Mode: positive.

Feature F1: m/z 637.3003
375.1590	3
376.1670	3
377.1747	3
389.1747	3
390.1827	4
391.1912	6
399.1601	4
401.1754	3
403.1896	3
405.2068	8
406.2151	5
413.1754	5
414.1826	4	C25H24N3O3+
415.1913	4
419.2224	3
420.2304	4
421.2379	7
427.1905	3
428.1981	3
429.2068	10
433.2021	4
433.2376	2
443.2223	5
444.2303	3
445.2020	6
459.2174	7
461.1965	7
487.2121	3
488.2208	4
503.2438	6
535.2692	3
545.2542	100	C34H33N4O3+ (C3H8O3 lost)
563.2643	5	C34H35N4O4+ (C3H6O2 lost)
573.2490	26	C35H33N4O4+ (C2H8O2 lost)
605.2751	21	C36H37N4O5+ (CH4O lost)
637.3017	7	precursor
Annotation: Ion C37H41N4O6+, likely [M+H]+ of C37H40N4O6; structure open. Eluted at 1232 s.
Candidates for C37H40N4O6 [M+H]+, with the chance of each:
C=Cc1c(C)c2cc3[nH]c(cc4nc(c(CC(=O)OC)c5nc(cc1[nH]2)C(C)=C5C(=O)OC)C(CCC(=O)OC)C4C)c(C)c3C=C (19%)
something else (81%)

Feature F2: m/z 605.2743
216.2565	3
385.1439	4	C25H21O4+
386.1524	2
387.1601	3
399.1595	6	C26H23O4+
400.1678	7
401.1757	9
402.1838	2
413.1750	5	C27H25O4+
414.1828	4	C25H24N3O3+
415.1913	14
416.1985	4	C25H26N3O3+
417.2068	10
427.1548	2
427.1903	3	C28H27O4+
428.1628	2
428.1992	3
429.1720	4
429.2068	11
430.2148	2
431.2227	14
442.2151	2
443.1864	24
443.2213	6
444.1940	7	C26H26N3O4+
444.2301	2
445.2015	4
457.2021	9
458.2095	6	C27H28N3O4+
459.2171	6
471.2180	4
485.2329	2
545.2544	71	C34H33N4O3+ (C2H4O2 lost)
573.2486	4	C35H33N4O4+ (CH4O lost)
577.2801	2
605.2753	100	precursor
Annotation: Ion C36H37N4O5+, likely [M+H]+ of C36H36N4O5; structure open. Class: Tetrapyrroles and derivatives. Eluted at 1235 s.

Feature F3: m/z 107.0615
54.0344	4	C3H4N+ (C3H3N lost)
66.0344	10	C4H4N+ (C2H3N lost)
67.0423	100
68.0501	32	C4H6N+ (C2HN lost)
69.0453	2
80.0500	41	C5H6N+ (HCN lost)
81.0452	20	C4H5N2+ (C2H2 lost)
81.0578	36
82.0530	2
93.0451	37	C5H5N2+ (CH2 lost)
107.0606	25	precursor
Annotation: Ion C6H7N2+, likely [M+H]+ of C6H6N2; structure open. Eluted at 1282 s.

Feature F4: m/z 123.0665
53.0393	2
54.0344	10	C3H4N+ (C2H3N3 lost)
55.0297	7	C2H3N2+ (C3H4N2 lost)
55.0377	2
55.0549	3
67.0296	3
67.0422	2
68.0501	9	C4H6N+ (CHN3 lost)
69.0452	6	C3H5N2+ (C2H2N2 lost)
69.0534	2
70.0656	3
73.0812	2
79.0547	4
80.0499	3
81.0452	15	C4H5N2+ (CH2N2 lost)
82.0530	100
95.0607	6
96.0560	9	C4H6N3+ (HCN lost)
96.0641	5
96.0811	6
108.0558	3
108.0685	3
123.0665	48	precursor
Annotation: The ion is C5H7N4+. Eluted at 1323 s.

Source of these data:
Source: Arabidopsis thaliana
Mass spectrometer: Q Exactive
Genotype: sulfotransferase 2a mutant
Time: 6 h after wounding
Treatment: wounding
Method: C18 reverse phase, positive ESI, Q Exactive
Material: leaves
Setting: far-red enriched light
Extract: methanol-water (1:1)
Title: Athaliana WT mutant 0-6h positive mode
Accession: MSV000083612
